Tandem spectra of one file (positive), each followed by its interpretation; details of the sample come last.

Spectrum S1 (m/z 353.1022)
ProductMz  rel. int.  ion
335.092  17  C20H15O5+ (H2O lost)
320.067  7
308.068  4
306.085  7
305.081  28
294.084  4
293.082  26  C18H13O4+ (C2H4O2 lost)
290.057  5
282.053  13
278.058  14
277.086  28
275.070  11
265.086  13
263.070  11
262.063  6
259.077  4  C18H11O2+ (C2H6O4 lost)
249.090  6
248.079  5
247.076  22  C17H11O2+
237.091  5
236.082  4
235.076  18  C16H11O2+
225.055  5
219.081  12
215.071  6  C13H11O3+
207.082  5  C15H11O+
187.074  8
186.066  29
185.060  100  C12H9O2+
173.060  11  C11H9O2+
157.065  6  C11H9O+
152.044  6
151.040  83  C8H7O3+
137.024  16  C7H5O3+
135.045  15  C8H7O2+
129.071  7  C10H9+
Interpretation: Ion formula C20H17O6+; adduct and structure open. RT 5.8 min.

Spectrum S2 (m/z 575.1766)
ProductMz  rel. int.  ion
354.103  6
353.105  20  C20H17O6+
336.098  8
335.089  32
323.091  23
306.088  5
305.082  18  C19H13O4+
293.081  19
277.090  6
265.085  4
263.068  4
249.073  4
247.073  4
234.082  5
233.081  24
215.071  11  C13H11O3+
204.072  5
203.071  41  C12H11O3+
201.056  7  C12H9O3+
189.055  6  C11H9O3+
187.062  32  C8H11O5+
186.067  13
185.060  48
174.059  4
173.060  44  C11H9O2+
161.061  11  C10H9O2+
157.065  5
151.040  37  C8H7O3+
149.025  4
145.064  6
145.049  7
137.024  5  C7H5O3+
136.049  11
135.045  100  C8H7O2+
127.040  14  C6H7O3+
109.029  13  C6H5O2+
Interpretation: Likely formula C28H30O13 ([M+H]+, ion C28H31O13+). RT 5.4 min.
Ranked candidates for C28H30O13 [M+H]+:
CC(=O)OCC1OC(Oc2cc3c(cc2C2OCC4C(c5ccc6c(c5)OCO6)OCC24)OCO3)C(O)C(O)C1O (in silico), p=0.19
other, p=0.81

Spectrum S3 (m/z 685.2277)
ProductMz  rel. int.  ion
326.110  5
325.108  23
308.100  4
307.097  17
296.099  5
295.097  24
289.087  7  C19H13O3+
277.086  8
265.085  3
255.065  10
254.058  4
249.091  3
233.081  15
221.082  17  C12H13O4+
215.070  4
204.074  3
203.071  23  C12H11O3+
192.075  3
191.071  24  C11H11O3+
187.076  12  C12H11O2+
185.060  17  C12H9O2+
175.076  12  C11H11O2+
174.063  10
173.060  78  C11H9O2+
162.064  12
161.060  100  C10H9O2+
157.065  5  C11H9O+
151.039  5  C8H7O3+
149.060  9  C9H9O2+
145.066  6  C10H9O+
143.050  9  C10H7O+
139.039  5  C7H7O3+
136.049  5
135.044  53  C8H7O2+
124.048  3
123.045  41  C7H7O2+
Interpretation: Ion formula C38H37O12+; adduct and structure open. RT 5.1 min.
Ranked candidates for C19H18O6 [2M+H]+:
sesamin monocatechol, Oc1ccc(C2OCC3C(c4ccc5c(c4)OCO5)OCC23)cc1O, p=0.30
other, p=0.70

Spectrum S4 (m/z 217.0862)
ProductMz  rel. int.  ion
217.089  7  precursor
199.075  21
187.076  20
186.068  12  C12H10O2+•
185.059  8
173.060  6  C11H9O2+ (C2H4O lost)
172.053  11  C11H8O2+•
171.042  3
169.067  11  C12H9O+ (CH4O2 lost)
161.062  3
159.079  8
158.069  3
157.066  32  C11H9O+ (C2H4O2 lost)
156.058  6
155.061  11
145.062  3
144.058  8
143.086  3
143.052  3
142.073  8
141.071  67  C11H9+ (C2H4O3 lost)
135.047  4
132.090  3
131.086  21  C10H11+ (C3H2O3 lost)
131.048  3
130.074  13
129.071  100  C10H9+ (C3H4O3 lost)
128.062  43  C10H8+•
117.066  2
116.062  7
115.055  30  C9H7+
103.053  3
91.056  6
Interpretation: Ion formula C13H13O3+; adduct and structure open. RT 5.7 min.
Ranked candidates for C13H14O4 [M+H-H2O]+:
OCC1C(CO)C2c3cc4c(cc3C12)OCO4, p=0.12
C=C1COCC1C(O)c1ccc2c(c1)OCO2, p=0.07
C=C1COC(c2ccc3c(c2)OCO3)C1CO, p=0.06
OC1c2cc3c(cc2CC2COCC21)OCO3 (in silico), p=0.04
other, p=0.71

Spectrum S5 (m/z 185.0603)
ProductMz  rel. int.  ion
185.060  100  precursor
157.065  5
156.057  5
155.059  62
146.071  3
145.065  21
144.055  2
143.058  3
131.049  2
130.075  2
129.070  25  C10H9+ (C2O2 lost)
129.045  5
128.062  44
127.054  72  C10H7+ (C2H2O2 lost)
126.048  12  C10H6+•
125.041  2
115.054  2
105.045  5
103.056  3
95.051  3
Interpretation: Ion formula C12H9O2+; adduct and structure open. May be an in-source fragment. RT 5.9 min.

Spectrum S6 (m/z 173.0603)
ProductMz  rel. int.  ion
173.060  19  precursor
155.060  8
145.067  5  C10H9O+ (CO lost)
143.050  5  C10H7O+ (CH2O lost)
129.049  2
128.064  3
127.055  11  C10H7+ (CH2O2 lost)
126.048  3
117.071  3
116.058  12
115.055  100  C9H7+ (C2H2O2 lost)
105.045  2
Interpretation: Ion formula C11H9O2+; adduct and structure open. May be an in-source fragment. RT 5.1 min.

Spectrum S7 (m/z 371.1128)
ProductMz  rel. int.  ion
335.093  14  C20H15O5+ (2 H2O lost)
323.091  8
305.081  26
293.081  22
282.052  9
278.057  9
277.086  15
275.070  8
265.086  12
263.069  11
247.076  15  C17H11O2+
235.076  14
219.081  10
215.071  7
203.071  9
201.055  7
189.055  6
187.074  11
186.066  26
185.060  85  C12H9O2+
175.040  11  C10H7O3+
173.060  37
165.019  6  C8H5O4+
161.060  10  C10H9O2+
159.045  6  C10H7O2+
157.065  11  C11H9O+
152.042  6
151.040  100  C8H7O3+
149.024  12  C8H5O3+
145.064  6
143.049  6
137.024  11  C7H5O3+
136.048  8
135.045  89  C8H7O2+
131.051  6  C9H7O+
129.070  9  C10H9+
Interpretation: Ion formula C20H19O7+; adduct and structure open. This ion alone may not settle the call. RT 5.9 min.

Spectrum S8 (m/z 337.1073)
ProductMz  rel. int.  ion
335.092  12
319.096  10
305.082  34  C19H13O4+ (CH4O lost)
293.078  11
290.089  10
289.087  29  C19H13O3+ (CH4O2 lost)
278.090  15
277.086  51
276.080  8
275.071  10  C18H11O3+ (C2H6O2 lost)
263.070  14
262.062  13
261.090  25
259.080  19
249.091  42
247.077  38  C17H11O2+ (C3H6O3 lost)
231.081  27
219.080  33
215.073  19
204.090  9
203.085  28
197.059  10
191.082  9
187.076  21  C12H11O2+
186.063  10
185.061  49  C12H9O2+
173.060  21  C11H9O2+
161.059  8
159.042  8
157.065  18  C11H9O+
151.039  100  C8H7O3+
149.060  8  C9H9O2+
149.024  8  C8H5O3+
143.047  11
135.044  66  C8H7O2+
129.071  20  C10H9+
Interpretation: Ion formula C20H17O5+; adduct and structure open. RT 5.9 min.

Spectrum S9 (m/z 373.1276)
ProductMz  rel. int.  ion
353.103  7
335.093  10
323.090  12
322.083  6
308.070  6
305.083  14  C19H13O4+ (CH8O3 lost)
293.078  12
277.087  11  C18H13O3+ (C2H8O4 lost)
275.074  5
265.085  6
263.066  6
247.079  8
235.075  8
233.081  7
217.083  6
215.071  9
205.084  6
204.078  6
203.071  38  C12H11O3+
202.060  6
201.056  16  C12H9O3+
199.074  7
187.077  26  C12H11O2+
186.070  8
185.059  15
175.075  9
174.066  9
173.060  29
157.065  12
152.043  9
151.040  100  C8H7O3+
149.022  5
145.064  16
137.023  8
135.045  60  C8H7O2+
129.056  10  C6H9O3+
Interpretation: Likely formula C20H20O7 ([M+H]+, ion C20H21O7+). RT 5.2 min.

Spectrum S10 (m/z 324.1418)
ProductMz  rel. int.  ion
324.144  7  precursor
279.122  14  C13H20NaO5+ (CH3NO lost)
278.145  9
277.141  59
249.095  2
185.062  3
173.061  3
156.036  5
155.032  90  C5H8NaO4+
143.050  3
135.045  7  C8H7O2+
133.048  3
124.121  9
123.117  100  C9H15+
121.099  4
116.043  4
115.040  39  C5H7O3+
101.025  4
95.087  9  C7H11+
87.046  2
82.074  3
81.071  29  C6H9+
Interpretation: Likely formula C14H23NO6 ([M+Na]+, ion C14H23NNaO6+). RT 6.3 min.

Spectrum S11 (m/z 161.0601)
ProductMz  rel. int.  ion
161.058  14
143.051  8  C10H7O+ (H2O lost)
135.050  5
132.054  5
131.050  21  C9H7O+ (CH2O lost)
116.060  13
115.055  100  C9H7+ (CH2O2 lost)
105.072  8
105.045  26
104.059  10
103.055  83  C8H7+ (C2H2O2 lost)
95.051  7
77.039  6  C6H5+ (C4H4O2 lost)
Interpretation: Ion formula C10H9O2+; adduct and structure open. RT 5.1 min.

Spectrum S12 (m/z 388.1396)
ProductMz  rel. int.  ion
353.100  5
335.092  18
323.093  15  C19H15O5+ (CH7NO2 lost)
305.082  14  C19H13O4+ (CH9NO3 lost)
294.087  5
293.080  17
277.084  8
265.089  6
263.070  5
247.075  5
235.076  8  C16H11O2+
219.080  4
215.070  10
203.069  18
189.056  4  C11H9O3+
187.075  13
186.066  11
185.060  29  C12H9O2+
175.037  5
174.065  6
173.060  36  C11H9O2+
163.039  8
161.060  14
159.044  6
157.065  11  C11H9O+
152.043  5
151.039  62
149.025  7  C8H5O3+
147.044  7  C9H7O2+
145.065  9  C10H9O+
143.051  5  C10H7O+
137.024  7  C7H5O3+
136.048  9
135.044  100  C8H7O2+
131.050  7  C9H7O+
129.072  7  C10H9+
Interpretation: Likely formula C20H18O7 ([M+NH4]+, ion C20H22NO7+). RT 5.9 min.
Ranked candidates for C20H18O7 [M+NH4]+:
Episesaminol, Oc1cc2c(cc1C1OCC3C(c4ccc5c(c4)OCO5)OCC13)OCO2, p=0.10
sesamolin, c1cc2c(cc1OC1OCC3C(c4ccc5c(c4)OCO5)OCC13)OCO2, p=0.07
Oc1cc(C2OCC3C(c4ccc5c(c4)OCO5)OCC23)cc2c1OCO2, p=0.05
other, p=0.78

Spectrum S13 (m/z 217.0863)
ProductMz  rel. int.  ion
217.087  8  precursor
215.119  18
200.078  3
199.075  14
187.076  16  C12H11O2+ (CH2O lost)
186.070  8
185.062  9  C12H9O2+ (CH4O lost)
174.067  3
173.059  7
172.051  10
171.049  3
170.066  2
169.066  13  C12H9O+ (CH4O2 lost)
161.063  2
159.081  7
158.068  2
157.066  25  C11H9O+ (C2H4O2 lost)
156.058  5
155.061  9
145.068  3
144.059  3
143.082  2
142.074  7
141.070  57  C11H9+ (C2H4O3 lost)
131.086  20  C10H11+ (C3H2O3 lost)
131.050  5  C9H7O+ (C4H6O2 lost)
130.074  9
129.070  100  C10H9+ (C3H4O3 lost)
128.063  27  C10H8+•
118.064  9
117.065  4
116.062  3
115.055  24  C9H7+
105.070  2
103.055  4
91.057  10
Interpretation: Ion formula C13H13O3+; adduct and structure open. RT 5.3 min.
Ranked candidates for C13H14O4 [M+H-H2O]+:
OCC1C(CO)C2c3cc4c(cc3C12)OCO4, p=0.12
C=C1COCC1C(O)c1ccc2c(c1)OCO2, p=0.07
C=C1COC(c2ccc3c(c2)OCO3)C1CO, p=0.06
OC1c2cc3c(cc2CC2COCC21)OCO3 (in silico), p=0.04
other, p=0.71

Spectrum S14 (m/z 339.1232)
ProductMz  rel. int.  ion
321.109  10
295.098  9  C18H15O4+ (C2H4O lost)
291.102  16
289.086  34
281.084  17  C17H13O4+ (C3H6O lost)
277.086  16
269.078  19
268.076  21  C16H12O4+•
263.106  21
263.070  11
262.095  9
261.091  27
259.076  14  C18H11O2+ (C2H8O3 lost)
253.050  15  C15H9O4+ (C5H10O lost)
249.090  11
248.083  12
247.078  14
239.072  9  C15H11O3+
237.056  27  C15H9O3+
232.081  9
231.081  43
219.081  21  C16H11O+
215.072  9  C13H11O3+
209.058  22
203.086  38  C16H11+
189.092  9  C12H13O2+
187.078  34
185.060  21  C12H9O2+
177.056  9  C10H9O3+
173.062  10
157.065  9  C11H9O+
149.063  12
149.013  9
137.061  100  C8H9O2+
135.045  82  C8H7O2+
129.067  11
Interpretation: Ion formula C20H19O5+; adduct and structure open. RT 5.5 min.

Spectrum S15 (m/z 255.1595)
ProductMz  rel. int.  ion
204.094  9
196.139  18
195.139  100  C12H19O2+ (C2H4O2 lost)
193.160  8  C13H21O+ (CH2O3 lost)
191.143  16
177.129  10  C12H17O+ (C2H6O3 lost)
175.148  11
173.134  13  C13H17+ (CH6O4 lost)
167.143  57  C11H19O+ (C3H4O3 lost)
153.090  9
151.148  76
151.115  12
150.136  12
149.133  96  C11H17+
149.008  7
139.076  67  C8H11O2+
137.097  45  C9H13O+
136.125  8
135.118  18  C10H15+
135.081  36  C9H11O+
134.106  8
133.101  8
131.085  9
125.097  30  C8H13O+
123.115  12
123.081  10  C8H11O+
121.103  14  C9H13+
119.086  19  C9H11+
111.081  42  C7H11O+
109.102  62  C8H13+
108.091  7
107.087  34  C8H11+
105.071  8  C8H9+
95.087  19  C7H11+
93.071  8  C7H9+
81.072  13
Interpretation: Ion formula C14H23O4+; adduct and structure open. RT 5.5 min.

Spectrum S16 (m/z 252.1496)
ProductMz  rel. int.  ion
252.151  10  precursor
149.027  19
144.083  5  C10H10N+
131.070  13
130.065  100  C9H8N+
124.093  4
123.092  32  C7H11N2+
Interpretation: Likely formula C16H17N3 ([M+H]+, ion C16H18N3+). Likely class: Indoles and derivatives. RT 5.4 min.

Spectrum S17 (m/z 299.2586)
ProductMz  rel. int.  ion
281.248  14
263.237  15
213.185  18
175.148  6
163.149  11  C12H19+
161.133  13  C12H17+
149.133  29  C11H17+
147.117  21  C11H15+
139.112  9
136.121  9
135.118  75  C10H15+
133.101  31  C10H13+
129.091  10
123.118  14  C9H15+
122.106  11
121.102  100  C9H13+
119.086  24  C9H11+
111.081  18
109.102  49  C8H13+
108.090  6
107.086  68  C8H11+
105.071  27  C8H9+
105.045  15
97.066  57
96.090  7
95.087  97  C7H11+
95.051  6
94.075  6
93.071  87  C7H9+
91.056  36  C7H7+
85.066  5
83.087  9
81.071  71  C6H9+
79.056  38
71.051  21
67.057  18
Interpretation: Level 3: related to the [M+H]+ ion of 11-deoxy Prostaglandin F1-beta, CCCCCC(O)C=CC1CCC(O)C1CCCCCCC(=O)O, with -C2H2O (-42.0106 Da). Ion C18H35O3+, neutral C18H34O3. The formula is firmer than the structure. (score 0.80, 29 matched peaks). RT 6.1 min.

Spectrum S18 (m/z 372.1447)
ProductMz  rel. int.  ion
319.097  3
307.096  6
289.085  5
279.065  2
277.086  6
267.058  3
266.057  4
261.091  5
249.091  4
247.075  3
233.081  2  C13H13O4+
219.081  3  C16H11O+
215.070  3
203.070  5
187.076  13  C12H11O2+
186.065  4
185.060  23  C12H9O2+
175.072  2
174.062  5
173.060  62  C11H9O2+
161.061  11  C10H9O2+
159.045  9  C10H7O2+
157.065  9  C11H9O+
151.040  7  C8H7O3+
149.059  2
149.023  2
147.044  2
145.065  9  C10H9O+
143.049  10  C10H7O+
136.048  8
135.044  100  C8H7O2+
131.049  10  C9H7O+
129.070  6  C10H9+
Interpretation: [M+NH4]+, C20H18O6, c1cc2c(cc1C1OCC3C(c4ccc5c(c4)OCO5)OCC13)OCO2, Sesamin [level 2]. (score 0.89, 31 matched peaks). RT 6.4 min.

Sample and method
Source given for the study: food metagenome
MS platform: maXis
Method: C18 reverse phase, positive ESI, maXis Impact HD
Material: food
Extract: ethanol-water
Dataset: GFOP - Food - Plate1-26;28
Repository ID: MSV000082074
